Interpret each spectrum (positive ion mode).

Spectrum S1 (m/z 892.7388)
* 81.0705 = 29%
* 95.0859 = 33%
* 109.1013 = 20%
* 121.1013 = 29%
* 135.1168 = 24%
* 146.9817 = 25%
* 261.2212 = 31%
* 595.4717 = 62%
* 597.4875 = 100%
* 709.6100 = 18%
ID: triacylglycerol; TG 54:8; C57H94O6; [M+NH4]+. Retention time: 26.6 min.
Assigned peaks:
- 81.0705 C6H9+
- 95.0859 C7H11+
- 109.1013 C8H13+
- 121.1013 C9H13+
- 135.1168 C10H15+
- 261.2212 C18H29O+
- 595.4717 C39H63O4+
- 597.4875 C39H65O4+

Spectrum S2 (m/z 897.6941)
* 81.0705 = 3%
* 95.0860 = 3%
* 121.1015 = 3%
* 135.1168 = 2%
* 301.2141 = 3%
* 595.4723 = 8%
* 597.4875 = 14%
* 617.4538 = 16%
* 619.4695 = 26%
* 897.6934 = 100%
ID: Likely formula C57H94O6 ([M+Na]+, ion C57H94NaO6+). Confidence 0.92. Retention time: 26.6 min.
Assigned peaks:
- 81.0705 C6H9+
- 95.0860 C7H11+
- 121.1015 C9H13+
- 135.1168 C10H15+
- 301.2141 C18H30NaO2+
- 617.4538 C39H62NaO4+
- 619.4695 C39H64NaO4+
- 897.6934 C57H94NaO6+ precursor

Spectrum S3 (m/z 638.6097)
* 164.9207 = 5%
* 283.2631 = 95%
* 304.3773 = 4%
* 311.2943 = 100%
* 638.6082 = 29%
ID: Ion formula C40H80NO4+; adduct and structure open. Confidence 0.95. Retention time: 26.6 min.
Assigned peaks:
- 283.2631 C18H35O2+
- 311.2943 C20H39O2+
- 638.6082 C40H80NO4+ precursor

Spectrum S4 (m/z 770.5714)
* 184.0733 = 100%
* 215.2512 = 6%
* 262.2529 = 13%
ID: Ion formula C43H81NO8P+; adduct and structure open. Class: Glycerophospholipids. Confidence 0.99. Retention time: 26.6 min.
Assigned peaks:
- 184.0733 C5H15NO4P+
- 262.2529 C18H32N+

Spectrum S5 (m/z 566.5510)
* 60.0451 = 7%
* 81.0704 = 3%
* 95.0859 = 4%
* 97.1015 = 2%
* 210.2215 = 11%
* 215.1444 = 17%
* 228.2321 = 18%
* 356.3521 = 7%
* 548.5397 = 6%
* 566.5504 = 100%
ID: Ion formula C36H72NO3+; adduct and structure open. Confidence 0.99. Retention time: 26.8 min.
Assigned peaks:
- 60.0451 C2H6NO+
- 81.0704 C6H9+
- 95.0859 C7H11+
- 97.1015 C7H13+
- 210.2215 C14H28N+
- 228.2321 C14H30NO+
- 356.3521 C22H46NO2+
- 548.5397 C36H70NO2+ (loss of H2O)
- 566.5504 C36H72NO3+ precursor

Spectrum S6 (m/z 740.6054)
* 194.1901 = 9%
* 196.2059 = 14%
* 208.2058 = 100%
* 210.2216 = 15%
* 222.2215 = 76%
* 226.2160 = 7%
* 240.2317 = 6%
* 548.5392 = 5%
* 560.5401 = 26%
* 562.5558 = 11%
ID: Likely formula C43H81NO8 ([M+H]+, ion C43H82NO8+). Confidence 0.96. Retention time: 26.8 min.
Assigned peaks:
- 194.1901 C13H24N+
- 196.2059 C13H26N+
- 208.2058 C14H26N+
- 210.2216 C14H28N+
- 222.2215 C15H28N+
- 226.2160 C14H28NO+
- 240.2317 C15H30NO+
- 548.5392 C36H70NO2+
- 560.5401 C37H70NO2+
- 562.5558 C37H72NO2+

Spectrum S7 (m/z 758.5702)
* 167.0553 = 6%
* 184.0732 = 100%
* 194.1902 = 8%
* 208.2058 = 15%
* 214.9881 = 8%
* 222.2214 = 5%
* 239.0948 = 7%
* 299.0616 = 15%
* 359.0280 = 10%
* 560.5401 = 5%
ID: PC 34:2, C42H80NO8P, [M+H]+; phosphatidylcholine by its class-specific fragments. Retention time: 27.0 min.
Assigned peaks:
- 184.0732 C5H15NO4P+
- 194.1902 C13H24N+
- 208.2058 C14H26N+
- 222.2214 C15H28N+
- 560.5401 C37H70NO2+

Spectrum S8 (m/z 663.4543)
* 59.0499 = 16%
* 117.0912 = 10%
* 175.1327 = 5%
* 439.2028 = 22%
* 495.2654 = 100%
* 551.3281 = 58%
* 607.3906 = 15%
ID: [M+H]+ of C42H63O4P. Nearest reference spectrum Tris(2,4-di-tert-butylphenyl)phosphate, CC(C)(C)c1ccc(OP(=O)(Oc2ccc(C(C)(C)C)cc2C(C)(C)C)Oc2ccc(C(C)(C)C)cc2C(C)(C)C)c(C(C)(C)C)c1; the fit is partial, so an isomer is as likely. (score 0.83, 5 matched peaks). Retention time: 27.0 min.
Assigned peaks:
- 439.2028 C26H32O4P+
- 495.2654 C30H40O4P+
- 551.3281 C34H48O4P+
- 607.3906 C38H56O4P+ (loss of C4H8)

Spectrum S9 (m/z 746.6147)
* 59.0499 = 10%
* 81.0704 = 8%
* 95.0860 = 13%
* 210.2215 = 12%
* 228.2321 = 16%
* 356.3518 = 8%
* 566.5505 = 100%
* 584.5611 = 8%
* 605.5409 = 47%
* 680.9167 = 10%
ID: Likely formula C42H83NO9 ([M+H]+, ion C42H84NO9+). Class: Sphingolipids. Confidence 0.94. Retention time: 27.0 min.
Assigned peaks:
- 59.0499 C3H7O+
- 81.0704 C6H9+
- 95.0860 C7H11+
- 210.2215 C14H28N+
- 228.2321 C14H30NO+
- 356.3518 C22H46NO2+
- 566.5505 C36H72NO3+
- 584.5611 C36H74NO4+

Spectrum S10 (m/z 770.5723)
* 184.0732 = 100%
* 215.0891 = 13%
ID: Likely formula C43H80NO8P ([M+H]+, ion C43H81NO8P+). Confidence 0.91. Retention time: 27.1 min.
Assigned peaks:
- 184.0732 C5H15NO4P+

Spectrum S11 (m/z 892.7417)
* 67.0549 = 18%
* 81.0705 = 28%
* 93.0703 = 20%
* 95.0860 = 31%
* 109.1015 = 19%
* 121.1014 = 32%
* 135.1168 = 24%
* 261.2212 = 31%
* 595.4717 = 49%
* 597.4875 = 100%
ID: triacylglycerol; TG 54:8; C57H94O6; [M+NH4]+. Retention time: 27.2 min.
Assigned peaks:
- 67.0549 C5H7+
- 81.0705 C6H9+
- 93.0703 C7H9+
- 95.0860 C7H11+
- 109.1015 C8H13+
- 121.1014 C9H13+
- 135.1168 C10H15+
- 261.2212 C18H29O+
- 595.4717 C39H63O4+
- 597.4875 C39H65O4+

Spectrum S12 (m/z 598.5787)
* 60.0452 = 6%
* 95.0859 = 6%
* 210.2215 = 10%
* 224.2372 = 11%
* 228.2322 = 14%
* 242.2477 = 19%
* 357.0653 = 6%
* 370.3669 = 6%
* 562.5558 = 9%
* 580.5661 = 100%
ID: Likely formula C37H75NO4 ([M+H]+, ion C37H76NO4+). Confidence 0.98. Retention time: 27.3 min.
Assigned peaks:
- 60.0452 C2H6NO+
- 95.0859 C7H11+
- 210.2215 C14H28N+
- 224.2372 C15H30N+
- 228.2322 C14H30NO+
- 242.2477 C15H32NO+
- 370.3669 C23H48NO2+
- 562.5558 C37H72NO2+ (loss of 2 H2O)
- 580.5661 C37H74NO3+ (loss of H2O)

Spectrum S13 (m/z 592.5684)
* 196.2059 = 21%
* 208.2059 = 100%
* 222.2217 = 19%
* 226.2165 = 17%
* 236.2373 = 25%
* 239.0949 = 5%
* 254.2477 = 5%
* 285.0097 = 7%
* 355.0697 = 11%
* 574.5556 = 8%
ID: Likely formula C38H73NO3 ([M+H]+, ion C38H74NO3+). Class: Sphingolipids. Confidence 0.96. Retention time: 27.5 min.
Assigned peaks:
- 196.2059 C13H26N+
- 208.2059 C14H26N+
- 222.2217 C15H28N+
- 226.2165 C14H28NO+
- 236.2373 C16H30N+
- 254.2477 C16H32NO+
- 574.5556 C38H72NO2+ (loss of H2O)

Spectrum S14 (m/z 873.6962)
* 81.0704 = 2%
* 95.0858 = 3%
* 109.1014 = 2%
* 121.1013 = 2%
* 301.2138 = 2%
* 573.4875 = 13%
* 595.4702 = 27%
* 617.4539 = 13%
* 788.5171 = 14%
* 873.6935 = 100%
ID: Likely formula C55H94O6 ([M+Na]+, ion C55H94NaO6+). Confidence 0.95. Retention time: 27.7 min.
Assigned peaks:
- 81.0704 C6H9+
- 95.0858 C7H11+
- 109.1014 C8H13+
- 121.1013 C9H13+
- 301.2138 C18H30NaO2+
- 617.4539 C39H62NaO4+
- 873.6935 C55H94NaO6+ precursor

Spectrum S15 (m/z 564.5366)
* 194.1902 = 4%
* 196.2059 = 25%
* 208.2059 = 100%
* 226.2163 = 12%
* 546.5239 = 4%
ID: Likely formula C36H69NO3 ([M+H]+, ion C36H70NO3+). Confidence 0.95. Retention time: 27.7 min.
Assigned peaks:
- 194.1902 C13H24N+
- 196.2059 C13H26N+
- 208.2059 C14H26N+
- 226.2163 C14H28NO+
- 546.5239 C36H68NO2+ (loss of H2O)

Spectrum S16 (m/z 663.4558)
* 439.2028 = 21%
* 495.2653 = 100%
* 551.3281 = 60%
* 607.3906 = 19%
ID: Tris(2,4-di-tert-butylphenyl)phosphate, C42H63O4P, [M+H]+, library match (level 2). SMILES CC(C)(C)c1ccc(OP(=O)(Oc2ccc(C(C)(C)C)cc2C(C)(C)C)Oc2ccc(C(C)(C)C)cc2C(C)(C)C)c(C(C)(C)C)c1. Retention time: 27.9 min.
Assigned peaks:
- 439.2028 C26H32O4P+
- 495.2653 C30H40O4P+
- 551.3281 C34H48O4P+
- 607.3906 C38H56O4P+ (loss of C4H8)

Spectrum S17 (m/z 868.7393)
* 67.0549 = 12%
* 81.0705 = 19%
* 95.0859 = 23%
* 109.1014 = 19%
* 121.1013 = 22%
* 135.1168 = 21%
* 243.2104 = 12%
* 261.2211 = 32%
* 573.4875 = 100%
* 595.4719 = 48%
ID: triacylglycerol; TG 52:6; C55H94O6; [M+NH4]+. Retention time: 28.1 min.
Assigned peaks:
- 67.0549 C5H7+
- 81.0705 C6H9+
- 95.0859 C7H11+
- 109.1014 C8H13+
- 121.1013 C9H13+
- 135.1168 C10H15+
- 243.2104 C18H27+
- 261.2211 C18H29O+
- 573.4875 C37H65O4+
- 595.4719 C39H63O4+

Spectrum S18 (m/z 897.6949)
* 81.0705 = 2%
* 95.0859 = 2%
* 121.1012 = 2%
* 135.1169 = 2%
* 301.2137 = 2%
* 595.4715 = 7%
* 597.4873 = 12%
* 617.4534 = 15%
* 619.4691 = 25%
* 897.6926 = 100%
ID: Likely formula C57H94O6 ([M+Na]+, ion C57H94NaO6+). Confidence 0.93. Retention time: 28.1 min.
Assigned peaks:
- 81.0705 C6H9+
- 95.0859 C7H11+
- 121.1012 C9H13+
- 135.1169 C10H15+
- 301.2137 C18H30NaO2+
- 617.4534 C39H62NaO4+
- 619.4691 C39H64NaO4+
- 897.6926 C57H94NaO6+ precursor

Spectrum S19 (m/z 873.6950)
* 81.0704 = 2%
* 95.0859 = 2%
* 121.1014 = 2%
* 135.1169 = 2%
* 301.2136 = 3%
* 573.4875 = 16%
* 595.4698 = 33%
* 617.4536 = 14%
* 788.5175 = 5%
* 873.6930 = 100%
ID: Likely formula C55H94O6 ([M+Na]+, ion C55H94NaO6+). Confidence 0.97. Retention time: 28.1 min.
Assigned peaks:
- 81.0704 C6H9+
- 95.0859 C7H11+
- 121.1014 C9H13+
- 135.1169 C10H15+
- 301.2136 C18H30NaO2+
- 595.4698 C37H64NaO4+
- 617.4536 C39H62NaO4+
- 873.6930 C55H94NaO6+ precursor

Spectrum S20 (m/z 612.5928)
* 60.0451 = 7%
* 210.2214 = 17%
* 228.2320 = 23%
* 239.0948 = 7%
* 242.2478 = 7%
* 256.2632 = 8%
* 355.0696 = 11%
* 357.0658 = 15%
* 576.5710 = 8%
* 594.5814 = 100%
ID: Likely formula C38H77NO4 ([M+H]+, ion C38H78NO4+). Confidence 0.99. Retention time: 28.2 min.
Assigned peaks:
- 60.0451 C2H6NO+
- 210.2214 C14H28N+
- 228.2320 C14H30NO+
- 242.2478 C15H32NO+
- 256.2632 C16H34NO+
- 576.5710 C38H74NO2+ (loss of 2 H2O)
- 594.5814 C38H76NO3+ (loss of H2O)

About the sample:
Organism or sample type: Euploea core
Instrument: Q Exactive
Study design: Untargeted metabolomics of a gut segment (midgut, MG1) from the butterfly Euploea core.
Data set: Euploeacore ECMG1gutsegment untargeted mzxml
